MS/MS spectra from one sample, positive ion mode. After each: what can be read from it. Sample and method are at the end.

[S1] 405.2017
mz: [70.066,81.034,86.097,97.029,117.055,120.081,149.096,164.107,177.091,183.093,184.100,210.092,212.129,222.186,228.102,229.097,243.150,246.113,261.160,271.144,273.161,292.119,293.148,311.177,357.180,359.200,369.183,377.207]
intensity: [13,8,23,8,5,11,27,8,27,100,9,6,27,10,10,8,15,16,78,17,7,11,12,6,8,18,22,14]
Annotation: Ion formula C21H29N2O6+; adduct and structure open. Confidence 0.99. Retention 9.8 min.
Peak assignments: m/z 70.066 C4H8N+ | m/z 81.034 C5H5O+ | m/z 86.097 C5H12N+ | m/z 97.029 C5H5O2+ | m/z 117.055 C5H9O3+ | m/z 120.081 C8H10N+ | m/z 149.096 C10H13O+ | m/z 164.107 C10H14NO+ | m/z 177.091 C11H13O2+ | m/z 183.093 C12H11N2+ | m/z 210.092 C14H12NO+ | m/z 212.129 C11H18NO3+ | m/z 222.186 C14H24NO+ | m/z 229.097 C13H13N2O2+ | m/z 243.150 C15H19N2O+ | m/z 261.160 C15H21N2O2+ | m/z 271.144 C16H19N2O2+ | m/z 273.161 C16H21N2O2+ | m/z 292.119 C15H18NO5+ | m/z 311.177 C19H23N2O2+ | m/z 369.183 C21H25N2O4+

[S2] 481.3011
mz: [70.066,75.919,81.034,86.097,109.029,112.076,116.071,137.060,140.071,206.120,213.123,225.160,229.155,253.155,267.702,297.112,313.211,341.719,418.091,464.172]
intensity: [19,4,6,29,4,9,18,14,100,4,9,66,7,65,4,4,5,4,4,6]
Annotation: Ion C24H41N4O6+, likely [M+H]+ of C24H40N4O6; structure open. Class: Polypeptides. Confidence 0.95. Retention 9.8 min.
Peak assignments: m/z 70.066 C4H8N+ | m/z 81.034 C5H5O+ | m/z 86.097 C5H12N+ | m/z 112.076 C6H10NO+ | m/z 116.071 C5H10NO2+ | m/z 137.060 C8H9O2+ | m/z 140.071 C7H10NO2+ | m/z 225.160 C12H21N2O2+ | m/z 229.155 C11H21N2O3+ | m/z 253.155 C13H21N2O3+ | m/z 313.211 C11H29N4O6+

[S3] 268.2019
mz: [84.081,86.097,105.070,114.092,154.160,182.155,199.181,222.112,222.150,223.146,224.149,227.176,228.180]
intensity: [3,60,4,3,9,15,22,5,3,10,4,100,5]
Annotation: Ion formula C14H26N3O2+; adduct and structure open. Confidence 0.96. Retention 9.8 min.
Peak assignments: m/z 86.097 C5H12N+ | m/z 154.160 C10H20N+ | m/z 182.155 C11H20NO+ | m/z 199.181 C11H23N2O+ | m/z 223.146 C12H19N2O2+ | m/z 227.176 C12H23N2O2+

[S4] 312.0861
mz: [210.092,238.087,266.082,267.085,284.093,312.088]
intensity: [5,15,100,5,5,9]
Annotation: Ion C17H14NO5+, likely [M+H]+ of C17H13NO5; structure open. Confidence 0.73. Retention 9.8 min.
Peak assignments: m/z 210.092 C14H12NO+ | m/z 238.087 C15H12NO2+ | m/z 266.082 C16H12NO3+ | m/z 284.093 C16H14NO4+ | m/z 312.088 precursor

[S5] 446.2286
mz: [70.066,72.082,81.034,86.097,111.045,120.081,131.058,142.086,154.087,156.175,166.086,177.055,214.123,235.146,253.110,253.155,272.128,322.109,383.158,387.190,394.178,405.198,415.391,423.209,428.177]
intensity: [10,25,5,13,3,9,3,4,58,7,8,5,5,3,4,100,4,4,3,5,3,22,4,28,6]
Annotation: Ion formula C23H32N3O6+; adduct and structure open. Another ion of the same compound would help confirm this. Confidence 0.94. Retention 9.8 min.
Peak assignments: m/z 70.066 C4H8N+ | m/z 72.082 C4H10N+ | m/z 81.034 C5H5O+ | m/z 86.097 C5H12N+ | m/z 120.081 C8H10N+ | m/z 154.087 C8H12NO2+ | m/z 156.175 C10H22N+ | m/z 166.086 C9H12NO2+ | m/z 177.055 C10H9O3+ | m/z 214.123 C14H16NO+ | m/z 253.155 C13H21N2O3+

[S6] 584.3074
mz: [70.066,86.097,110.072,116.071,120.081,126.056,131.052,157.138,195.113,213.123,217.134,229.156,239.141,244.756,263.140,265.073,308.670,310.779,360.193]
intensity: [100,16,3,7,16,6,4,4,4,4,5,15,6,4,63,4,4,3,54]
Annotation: Ion C30H42N5O7+, likely [M+H]+ of C30H41N5O7; structure open. Class: Polypeptides. Another ion of the same compound would help confirm this. Confidence 0.91. Retention 9.8 min.
Peak assignments: m/z 70.066 C4H8N+ | m/z 86.097 C5H12N+ | m/z 116.071 C5H10NO2+ | m/z 120.081 C8H10N+ | m/z 126.056 C6H8NO2+ | m/z 217.134 C13H17N2O+ | m/z 229.156 C11H21N2O3+ | m/z 263.140 C14H19N2O3+ | m/z 360.193 C19H26N3O4+

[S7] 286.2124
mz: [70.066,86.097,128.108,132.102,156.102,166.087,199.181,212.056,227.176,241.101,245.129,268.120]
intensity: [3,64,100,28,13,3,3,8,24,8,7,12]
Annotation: Ion formula C14H28N3O3+; adduct and structure open. Another ion of the same compound would help confirm this. Confidence 0.90. Retention 9.8 min.
Peak assignments: m/z 86.097 C5H12N+ | m/z 128.108 C7H14NO+ | m/z 132.102 C6H14NO2+ | m/z 156.102 C8H14NO2+ | m/z 227.176 C12H23N2O2+

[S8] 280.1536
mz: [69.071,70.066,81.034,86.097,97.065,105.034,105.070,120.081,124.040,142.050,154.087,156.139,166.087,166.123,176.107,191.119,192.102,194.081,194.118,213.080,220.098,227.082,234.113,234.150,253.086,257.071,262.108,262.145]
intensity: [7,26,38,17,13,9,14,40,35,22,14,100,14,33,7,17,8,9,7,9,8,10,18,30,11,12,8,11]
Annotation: Ion formula probably C15H22NO4+. Confidence 0.81. Retention 9.9 min.
Peak assignments: m/z 69.071 C5H9+ | m/z 70.066 C4H8N+ | m/z 81.034 C5H5O+ | m/z 86.097 C5H12N+ | m/z 97.065 C6H9O+ | m/z 105.034 C7H5O+ | m/z 105.070 C8H9+ | m/z 120.081 C8H10N+ | m/z 124.040 C6H6NO2+ | m/z 142.050 C6H8NO3+ | m/z 154.087 C8H12NO2+ | m/z 156.139 C9H18NO+ | m/z 166.087 C9H12NO2+ | m/z 166.123 C10H16NO+ | m/z 176.107 C11H14NO+ | m/z 192.102 C11H14NO2+ | m/z 194.081 C10H12NO3+ | m/z 194.118 C11H16NO2+ | m/z 220.098 C12H14NO3+ | m/z 234.113 C13H16NO3+ | m/z 234.150 C14H20NO2+ | m/z 262.145 C15H20NO3+

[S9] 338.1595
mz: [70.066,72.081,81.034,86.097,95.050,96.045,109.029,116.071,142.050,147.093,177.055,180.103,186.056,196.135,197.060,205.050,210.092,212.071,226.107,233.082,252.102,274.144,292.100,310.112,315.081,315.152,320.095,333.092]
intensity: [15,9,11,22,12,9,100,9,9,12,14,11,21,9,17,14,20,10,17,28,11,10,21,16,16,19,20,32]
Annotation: Ion formula C17H24NO6+; adduct and structure open. Confidence 0.97. Retention 9.9 min.
Peak assignments: m/z 70.066 C4H8N+ | m/z 72.081 C4H10N+ | m/z 81.034 C5H5O+ | m/z 86.097 C5H12N+ | m/z 95.050 C6H7O+ | m/z 96.045 C5H6NO+ | m/z 109.029 C6H5O2+ | m/z 116.071 C5H10NO2+ | m/z 142.050 C6H8NO3+ | m/z 177.055 C10H9O3+ | m/z 180.103 C10H14NO2+ | m/z 196.135 C11H18NO2+ | m/z 205.050 C11H9O4+ | m/z 210.092 C14H12NO+ | m/z 233.082 C13H13O4+ | m/z 252.102 C16H14NO2+ | m/z 274.144 C16H20NO3+

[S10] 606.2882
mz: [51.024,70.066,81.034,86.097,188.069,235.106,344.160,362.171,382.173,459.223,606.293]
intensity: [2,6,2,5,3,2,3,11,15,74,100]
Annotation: Ion C30H41N5NaO7+, likely [M+Na]+ of C30H41N5O7; structure open. Class: Polypeptides. Confidence 0.96. Retention 9.9 min.
Peak assignments: m/z 70.066 C4H8N+ | m/z 86.097 C5H12N+ | m/z 362.171 C16H25N3NaO5+ | m/z 382.173 C16H24N5O6+ | m/z 459.223 C21H32N4NaO6+ | m/z 606.293 precursor

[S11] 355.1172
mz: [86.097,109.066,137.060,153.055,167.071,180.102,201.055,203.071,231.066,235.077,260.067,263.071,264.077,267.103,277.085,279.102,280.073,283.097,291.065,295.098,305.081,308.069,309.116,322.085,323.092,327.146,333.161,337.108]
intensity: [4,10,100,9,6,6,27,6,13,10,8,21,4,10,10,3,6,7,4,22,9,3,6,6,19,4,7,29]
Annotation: Ion formula C20H19O6+; adduct and structure open. Confidence 0.99. Retention 9.9 min.
Peak assignments: m/z 109.066 C7H9O+ | m/z 137.060 C8H9O2+ | m/z 153.055 C8H9O3+ | m/z 167.071 C9H11O3+ | m/z 201.055 C12H9O3+ | m/z 203.071 C12H11O3+ | m/z 231.066 C13H11O4+ | m/z 235.077 C16H11O2+ | m/z 263.071 C17H11O3+ | m/z 267.103 C17H15O3+ | m/z 283.097 C17H15O4+ | m/z 295.098 C18H15O4+ | m/z 323.092 C19H15O5+ | m/z 337.108 C20H17O5+

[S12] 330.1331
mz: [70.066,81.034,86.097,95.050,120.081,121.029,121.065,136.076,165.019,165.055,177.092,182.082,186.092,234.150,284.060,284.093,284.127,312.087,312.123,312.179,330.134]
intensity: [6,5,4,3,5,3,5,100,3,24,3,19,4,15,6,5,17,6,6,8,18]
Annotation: Ion C18H20NO5+, likely [M+H]+ of C18H19NO5; structure open. Class: Carboxylic acids and derivatives. Confidence 0.97. Retention 9.9 min.
Peak assignments: m/z 70.066 C4H8N+ | m/z 81.034 C5H5O+ | m/z 86.097 C5H12N+ | m/z 120.081 C8H10N+ | m/z 121.065 C8H9O+ | m/z 136.076 C8H10NO+ | m/z 165.055 C9H9O3+ | m/z 182.082 C9H12NO3+ | m/z 284.093 C16H14NO4+ | m/z 330.134 precursor

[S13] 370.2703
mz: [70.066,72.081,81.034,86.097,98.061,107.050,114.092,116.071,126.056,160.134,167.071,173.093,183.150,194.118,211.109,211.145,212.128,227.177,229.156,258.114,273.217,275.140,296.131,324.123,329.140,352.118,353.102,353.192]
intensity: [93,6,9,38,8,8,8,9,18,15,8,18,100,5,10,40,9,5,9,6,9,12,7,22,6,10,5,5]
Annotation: Ion C19H36N3O4+, likely [M+H]+ of C19H35N3O4; structure open. Confidence 0.98. Retention 9.9 min.
Peak assignments: m/z 70.066 C4H8N+ | m/z 72.081 C4H10N+ | m/z 81.034 C5H5O+ | m/z 86.097 C5H12N+ | m/z 98.061 C5H8NO+ | m/z 107.050 C7H7O+ | m/z 114.092 C6H12NO+ | m/z 116.071 C5H10NO2+ | m/z 126.056 C6H8NO2+ | m/z 160.134 C8H18NO2+ | m/z 167.071 C9H11O3+ | m/z 173.093 C7H13N2O3+ | m/z 183.150 C10H19N2O+ | m/z 194.118 C11H16NO2+ | m/z 211.109 C10H15N2O3+ | m/z 211.145 C11H19N2O2+ | m/z 227.177 C12H23N2O2+ | m/z 229.156 C11H21N2O3+

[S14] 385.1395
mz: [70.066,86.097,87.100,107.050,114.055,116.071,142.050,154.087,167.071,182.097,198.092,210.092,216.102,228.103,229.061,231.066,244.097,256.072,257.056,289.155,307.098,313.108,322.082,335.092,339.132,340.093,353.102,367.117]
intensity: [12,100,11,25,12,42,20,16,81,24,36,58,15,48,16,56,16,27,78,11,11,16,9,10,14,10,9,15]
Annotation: Formula C20H20N2O6 ([M+H]+), rings plus double bonds: 12. No structure assigned. Retention 9.9 min.
Peak assignments: m/z 70.066 C4H8N+ | m/z 86.097 C5H12N+ | m/z 107.050 C7H7O+ | m/z 114.055 C5H8NO2+ | m/z 116.071 C5H10NO2+ | m/z 142.050 C6H8NO3+ | m/z 154.087 C8H12NO2+ | m/z 167.071 C9H11O3+ | m/z 182.097 C13H12N+ | m/z 198.092 C13H12NO+ | m/z 210.092 C14H12NO+ | m/z 216.102 C13H14NO2+ | m/z 228.103 C14H14NO2+ | m/z 229.061 C12H9N2O3+ | m/z 231.066 C13H11O4+ | m/z 244.097 C14H14NO3+ | m/z 257.056 C13H9N2O4+ | m/z 307.098 C19H15O4+ | m/z 313.108 C18H17O5+

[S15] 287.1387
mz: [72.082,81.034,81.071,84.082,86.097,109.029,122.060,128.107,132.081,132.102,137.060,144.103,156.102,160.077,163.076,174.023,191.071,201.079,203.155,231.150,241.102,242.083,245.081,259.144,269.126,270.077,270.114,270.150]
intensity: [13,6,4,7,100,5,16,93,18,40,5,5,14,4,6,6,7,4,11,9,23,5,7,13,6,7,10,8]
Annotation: Ion C16H19N2O3+, likely [M+H]+ of C16H18N2O3; structure open. Confidence 0.75. Retention 9.9 min.
Peak assignments: m/z 72.082 C4H10N+ | m/z 81.034 C5H5O+ | m/z 81.071 C6H9+ | m/z 84.082 C5H10N+ | m/z 86.097 C5H12N+ | m/z 109.029 C6H5O2+ | m/z 122.060 C7H8NO+ | m/z 128.107 C7H14NO+ | m/z 132.081 C9H10N+ | m/z 132.102 C6H14NO2+ | m/z 137.060 C8H9O2+ | m/z 144.103 C7H14NO2+ | m/z 156.102 C8H14NO2+ | m/z 160.077 C10H10NO+ | m/z 163.076 C10H11O2+ | m/z 191.071 C11H11O3+ | m/z 203.155 C13H19N2+ | m/z 231.150 C14H19N2O+ | m/z 242.083 C14H12NO3+ | m/z 259.144 C15H19N2O2+ | m/z 270.114 C16H16NO3+

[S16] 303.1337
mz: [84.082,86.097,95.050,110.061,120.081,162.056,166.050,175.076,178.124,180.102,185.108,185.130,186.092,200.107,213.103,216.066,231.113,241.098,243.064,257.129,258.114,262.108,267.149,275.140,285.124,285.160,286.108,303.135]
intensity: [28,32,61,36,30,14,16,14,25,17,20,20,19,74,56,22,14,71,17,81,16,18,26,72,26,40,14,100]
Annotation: Ion formula C16H19N2O4+; adduct and structure open. Possibly formed in the source. Confidence 1.00. Retention 9.9 min.
Peak assignments: m/z 84.082 C5H10N+ | m/z 86.097 C5H12N+ | m/z 95.050 C6H7O+ | m/z 110.061 C6H8NO+ | m/z 120.081 C8H10N+ | m/z 162.056 C9H8NO2+ | m/z 166.050 C8H8NO3+ | m/z 175.076 C11H11O2+ | m/z 178.124 C11H16NO+ | m/z 180.102 C10H14NO2+ | m/z 185.108 C12H13N2+ | m/z 186.092 C12H12NO+ | m/z 200.107 C13H14NO+ | m/z 213.103 C13H13N2O+ | m/z 216.066 C12H10NO3+ | m/z 231.113 C13H15N2O2+ | m/z 241.098 C14H13N2O2+ | m/z 257.129 C15H17N2O2+ | m/z 258.114 C15H16NO3+ | m/z 262.108 C14H16NO4+ | m/z 275.140 C15H19N2O3+ | m/z 285.124 C16H17N2O3+ | m/z 286.108 C16H16NO4+ | m/z 303.135 precursor

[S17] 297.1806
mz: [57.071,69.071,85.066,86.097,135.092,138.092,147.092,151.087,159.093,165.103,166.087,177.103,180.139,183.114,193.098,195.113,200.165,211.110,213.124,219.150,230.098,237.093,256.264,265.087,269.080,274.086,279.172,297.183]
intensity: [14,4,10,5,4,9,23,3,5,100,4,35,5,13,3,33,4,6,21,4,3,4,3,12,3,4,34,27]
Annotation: Ion formula probably C15H25N2O4+. Confidence 0.72. Retention 10.0 min.
Peak assignments: m/z 57.071 C4H9+ | m/z 85.066 C5H9O+ | m/z 86.097 C5H12N+ | m/z 138.092 C8H12NO+ | m/z 147.092 C9H11N2+ | m/z 159.093 C10H11N2+ | m/z 165.103 C9H13N2O+ | m/z 177.103 C10H13N2O+ | m/z 180.139 C11H18NO+ | m/z 183.114 C9H15N2O2+ | m/z 195.113 C10H15N2O2+ | m/z 200.165 C11H22NO2+ | m/z 211.110 C10H15N2O3+ | m/z 213.124 C10H17N2O3+ | m/z 279.172 C15H23N2O3+ | m/z 297.183 precursor

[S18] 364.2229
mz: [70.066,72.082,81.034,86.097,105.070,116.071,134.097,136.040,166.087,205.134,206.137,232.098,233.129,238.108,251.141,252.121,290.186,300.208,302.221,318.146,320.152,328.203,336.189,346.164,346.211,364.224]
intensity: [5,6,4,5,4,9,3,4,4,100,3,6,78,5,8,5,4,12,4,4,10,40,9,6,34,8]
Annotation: Ion C19H30N3O4+, likely [M+H]+ of C19H29N3O4; structure open. Confidence 0.84. Retention 10.0 min.
Peak assignments: m/z 70.066 C4H8N+ | m/z 72.082 C4H10N+ | m/z 86.097 C5H12N+ | m/z 105.070 C8H9+ | m/z 116.071 C5H10NO2+ | m/z 166.087 C9H12NO2+ | m/z 205.134 C12H17N2O+ | m/z 232.098 C13H14NO3+ | m/z 233.129 C13H17N2O2+ | m/z 238.108 C12H16NO4+ | m/z 251.141 C13H19N2O3+ | m/z 300.208 C18H26N3O+ | m/z 328.203 C19H26N3O2+ | m/z 364.224 precursor

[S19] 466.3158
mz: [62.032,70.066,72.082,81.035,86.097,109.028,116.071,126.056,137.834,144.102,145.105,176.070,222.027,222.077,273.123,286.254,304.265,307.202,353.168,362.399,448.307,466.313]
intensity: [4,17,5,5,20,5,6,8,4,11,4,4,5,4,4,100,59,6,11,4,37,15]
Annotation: Ion formula C26H44NO6+; adduct and structure open. Confidence 1.00. Retention 10.0 min.
Peak assignments: m/z 70.066 C4H8N+ | m/z 72.082 C4H10N+ | m/z 81.035 C5H5O+ | m/z 86.097 C5H12N+ | m/z 109.028 C6H5O2+ | m/z 116.071 C5H10NO2+ | m/z 126.056 C6H8NO2+ | m/z 144.102 C7H14NO2+ | m/z 286.254 C20H32N+ | m/z 304.265 C20H34NO+ | m/z 448.307 C26H42NO5+ | m/z 466.313 precursor

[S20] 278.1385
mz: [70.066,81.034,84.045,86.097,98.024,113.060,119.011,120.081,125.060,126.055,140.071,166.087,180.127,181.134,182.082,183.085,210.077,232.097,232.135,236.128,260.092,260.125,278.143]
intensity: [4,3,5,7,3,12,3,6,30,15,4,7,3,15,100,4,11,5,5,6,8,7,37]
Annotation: Ion C15H20NO4+, likely [M+H]+ of C15H19NO4; structure open. Confidence 0.93. Retention 10.1 min.
Peak assignments: m/z 84.045 C4H6NO+ | m/z 86.097 C5H12N+ | m/z 113.060 C6H9O2+ | m/z 120.081 C8H10N+ | m/z 125.060 C7H9O2+ | m/z 126.055 C6H8NO2+ | m/z 140.071 C7H10NO2+ | m/z 166.087 C9H12NO2+ | m/z 182.082 C9H12NO3+ | m/z 210.077 C10H12NO4+ | m/z 232.097 C13H14NO3+ | m/z 232.135 C14H18NO2+ | m/z 236.128 C13H18NO3+ | m/z 278.143 precursor

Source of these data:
Source given for the study: cereal vinegar sediment (food)
Acquired on: Q Exactive HF-X
Method: positive mode, HSS T3, Q Exactive HF-X
Extract: 80% methanol
Material: cereal vinegar sediment
Title: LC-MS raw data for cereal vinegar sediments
Tags: cereal vinegar sediment, LC-MS
Accession: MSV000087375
